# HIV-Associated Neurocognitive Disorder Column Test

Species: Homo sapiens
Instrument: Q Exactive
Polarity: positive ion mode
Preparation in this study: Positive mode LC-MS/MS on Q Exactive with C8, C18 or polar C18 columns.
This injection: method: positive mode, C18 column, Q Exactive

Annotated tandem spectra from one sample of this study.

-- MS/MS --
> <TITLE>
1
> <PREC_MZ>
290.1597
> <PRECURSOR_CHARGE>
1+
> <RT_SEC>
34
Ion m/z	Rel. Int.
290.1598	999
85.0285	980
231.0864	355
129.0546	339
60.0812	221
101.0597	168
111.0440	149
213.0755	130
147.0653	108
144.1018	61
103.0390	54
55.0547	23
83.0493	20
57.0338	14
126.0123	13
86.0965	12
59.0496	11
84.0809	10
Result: [M+H]+ of CAR 6:1;O2, C13H23NO6; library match, given at the level the spectrum supports. Belongs to acylcarnitine.
Assigned peaks: 55.0547 = C4H7+; 57.0338 = C3H5O+; 60.0812 = C3H10N+; 83.0493 = C5H7O+; 85.0285 = C4H5O2+; 101.0597 = C5H9O2+ (C8H15NO4 lost); 103.0390 = C4H7O3+ (C9H17NO3 lost); 111.0440 = C6H7O2+ (C7H17NO4 lost); 129.0546 = C6H9O3+ (C7H15NO3 lost); 144.1018 = C7H14NO2+ (C6H10O4 lost); 213.0755 = C10H13O5+ (C3H11NO lost); 231.0864 = C10H15O6+ (C3H9N lost); 290.1598 = C13H24NO6+ precursor

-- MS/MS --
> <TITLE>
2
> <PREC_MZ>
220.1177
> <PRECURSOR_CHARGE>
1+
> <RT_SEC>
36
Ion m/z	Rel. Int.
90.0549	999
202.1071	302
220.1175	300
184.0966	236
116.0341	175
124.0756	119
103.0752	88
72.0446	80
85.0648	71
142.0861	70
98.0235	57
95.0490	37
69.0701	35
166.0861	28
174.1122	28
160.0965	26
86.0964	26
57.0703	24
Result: Putatively pantothenic acid (C9H17NO5, [M+H]+): CC(C)(CO)C(O)C(=O)NCCC(=O)O. Belongs to Organic oxygen compounds / Organooxygen compounds.
Assigned peaks: 57.0703 = C4H9+ (C5H9NO5 lost); 69.0701 = C5H9+ (C4H9NO5 lost); 72.0446 = C3H6NO+ (C6H12O4 lost); 85.0648 = C5H9O+ (C4H9NO4 lost); 86.0964 = C5H12N+ (C4H6O5 lost); 90.0549 = C3H8NO2+ (C6H10O3 lost); 95.0490 = C6H7O+ (C3H11NO4 lost); 98.0235 = C4H4NO2+ (C5H14O3 lost); 103.0752 = C5H11O2+ from *C(O)C(C)(C)CO; 116.0341 = C4H6NO3+ from *C(=O)NCCC(=O)O; 124.0756 = C7H10NO+ (C2H8O4 lost); 142.0861 = C7H12NO2+ (C2H6O3 lost); 160.0965 = C7H14NO3+ from *CNC(=O)C(O)C(C)(C)CO; 166.0861 = C9H12NO2+ (3 H2O lost); 174.1122 = C8H16NO3+ (CH2O2 lost); 184.0966 = C9H14NO3+ (2 H2O lost); 202.1071 = C9H16NO4+ (H2O lost); 220.1175 = C9H18NO5+ precursor

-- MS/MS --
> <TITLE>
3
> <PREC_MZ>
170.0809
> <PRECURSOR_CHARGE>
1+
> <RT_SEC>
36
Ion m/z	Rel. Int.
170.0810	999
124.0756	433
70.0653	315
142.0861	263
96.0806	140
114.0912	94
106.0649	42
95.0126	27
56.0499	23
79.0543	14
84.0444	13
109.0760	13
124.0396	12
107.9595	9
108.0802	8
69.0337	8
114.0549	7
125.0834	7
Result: The ion is C8H12NO3+.
Assigned peaks: 56.0499 = C3H6N+ (C5H6O3 lost); 70.0653 = C4H8N+ (C4H4O3 lost); 95.0126 = C5H3O2+ (C3H9NO lost); 96.0806 = C6H10N+ (C2H2O3 lost); 106.0649 = C7H8N+ (CH2O2 + H2O lost); 114.0912 = C6H12NO+ (C2O2 lost); 124.0756 = C7H10NO+ (CH2O2 lost); 142.0861 = C7H12NO2+ (CO lost); 170.0810 = C8H12NO3+ precursor
Ranked candidates for C8H11NO3 [M+H]+: CC1OC(=O)C2CCCN2C1=O, p=13%; something else, p=87%

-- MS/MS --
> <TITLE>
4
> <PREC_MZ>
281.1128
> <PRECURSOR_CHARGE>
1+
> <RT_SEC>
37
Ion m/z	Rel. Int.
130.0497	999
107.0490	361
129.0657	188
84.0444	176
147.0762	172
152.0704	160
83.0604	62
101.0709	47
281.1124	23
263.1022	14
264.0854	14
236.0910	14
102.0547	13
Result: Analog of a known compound (NC(=O)CCC(NC(=O)CCc1ccccc1)C(=O)O); mass difference +1.9793, +O -CH2. That gives C13H16N2O5 ([M+H]+).
Assigned peaks: 83.0604 = C4H7N2+ (C9H10O5 lost); 84.0444 = C4H6NO+ (C9H11NO4 lost); 101.0709 = C4H9N2O+ (C9H8O4 lost); 102.0547 = C4H8NO2+ (C9H9NO3 lost); 107.0490 = C7H7O+ (C6H10N2O4 lost); 129.0657 = C5H9N2O2+ (C8H8O3 lost); 130.0497 = C5H8NO3+ (C8H9NO2 lost); 147.0762 = C5H11N2O3+ (C8H6O2 lost); 152.0704 = C8H10NO2+ (C5H7NO3 lost); 263.1022 = C13H15N2O4+ (H2O lost); 264.0854 = C13H14NO5+ (NH3 lost); 281.1124 = C13H17N2O5+ precursor

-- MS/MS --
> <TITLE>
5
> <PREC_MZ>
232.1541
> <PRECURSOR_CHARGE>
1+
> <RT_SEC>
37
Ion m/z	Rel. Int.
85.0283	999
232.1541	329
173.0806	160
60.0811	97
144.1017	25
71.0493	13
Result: CAR 4:0, C11H22NO4, [M]+ (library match). Branching and the place of the chain on the backbone are not determined. Class: acylcarnitine.
Assigned peaks: 60.0811 = C3H10N+ (C8H12O4 lost); 71.0493 = C4H7O+ (C7H15NO3 lost); 85.0283 = C4H5O2+ (C7H17NO2 lost); 144.1017 = C7H14NO2+ (C4H8O2 lost); 173.0806 = C8H13O4+ (C3H9N lost); 232.1541 = C11H22NO4+ precursor

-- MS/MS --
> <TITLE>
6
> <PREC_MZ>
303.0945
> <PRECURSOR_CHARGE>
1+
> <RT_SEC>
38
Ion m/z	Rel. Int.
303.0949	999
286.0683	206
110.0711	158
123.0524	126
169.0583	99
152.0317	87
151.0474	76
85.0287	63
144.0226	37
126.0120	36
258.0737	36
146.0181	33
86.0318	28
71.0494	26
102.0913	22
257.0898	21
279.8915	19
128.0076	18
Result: Likely formula C13H16N2O5 ([M+Na]+, ion C13H16N2NaO5+). Likely class: Carboxylic acids and derivatives.
Assigned peaks: 71.0494 = C4H7O+; 85.0287 = C4H5O2+; 102.0913 = C5H12NO+; 123.0524 = C4H8N2NaO+ (C9H8O4 lost); 151.0474 = C5H8N2NaO2+ (C8H8O3 lost); 152.0317 = C5H7NNaO3+ (C8H9NO2 lost); 169.0583 = C5H10N2NaO3+ (C8H6O2 lost); 257.0898 = C12H14N2NaO3+ (CH2O2 lost); 258.0737 = C12H13NNaO4+ (CH3NO lost); 286.0683 = C13H13NNaO5+ (NH3 lost); 303.0949 = C13H16N2NaO5+ precursor

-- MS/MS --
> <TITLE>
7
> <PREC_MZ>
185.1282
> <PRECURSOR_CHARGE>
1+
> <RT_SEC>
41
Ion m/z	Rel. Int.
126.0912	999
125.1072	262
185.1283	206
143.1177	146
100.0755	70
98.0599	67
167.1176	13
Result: The ion is C9H17N2O2+.
Assigned peaks: 98.0599 = C5H8NO+ (C4H9NO lost); 100.0755 = C5H10NO+ (C4H7NO lost); 125.1072 = C7H13N2+ (C2H4O2 lost); 126.0912 = C7H12NO+ (C2H5NO lost); 143.1177 = C7H15N2O+ (C2H2O lost); 185.1283 = C9H17N2O2+ precursor

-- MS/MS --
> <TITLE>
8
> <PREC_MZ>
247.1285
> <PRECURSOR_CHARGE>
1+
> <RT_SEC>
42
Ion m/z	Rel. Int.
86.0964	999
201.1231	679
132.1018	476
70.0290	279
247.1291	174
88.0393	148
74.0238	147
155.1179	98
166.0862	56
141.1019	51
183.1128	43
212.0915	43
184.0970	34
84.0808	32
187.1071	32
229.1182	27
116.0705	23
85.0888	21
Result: Likely formula C10H18N2O5 ([M+H]+, ion C10H19N2O5+).
Assigned peaks: 70.0290 = C3H4NO+ (C7H15NO4 lost); 74.0238 = C2H4NO2+ (C8H15NO3 lost); 86.0964 = C5H12N+ (C5H7NO5 lost); 88.0393 = C3H6NO2+ (C7H13NO3 lost); 132.1018 = C6H14NO2+ (C4H5NO3 lost); 141.1019 = C7H13N2O+ (C3H6O4 lost); 155.1179 = C8H15N2O+ (C2H4O4 lost); 166.0862 = C9H12NO2+ (CH7NO3 lost); 183.1128 = C9H15N2O2+ (CH2O2 + H2O lost); 201.1231 = C9H17N2O3+ (CH2O2 lost); 212.0915 = C10H14NO4+ (H2O + NH3 lost); 247.1291 = C10H19N2O5+ precursor
Ranked candidates for C10H18N2O5 [M+H]+: beta-Aspartylleucine, CC(C)CC(NC(=O)CC(N)C(=O)O)C(=O)O, p=43%; Asp-Ile, CCC(C)C(NC(=O)C(N)CC(=O)O)C(=O)O, p=3%; something else, p=54%
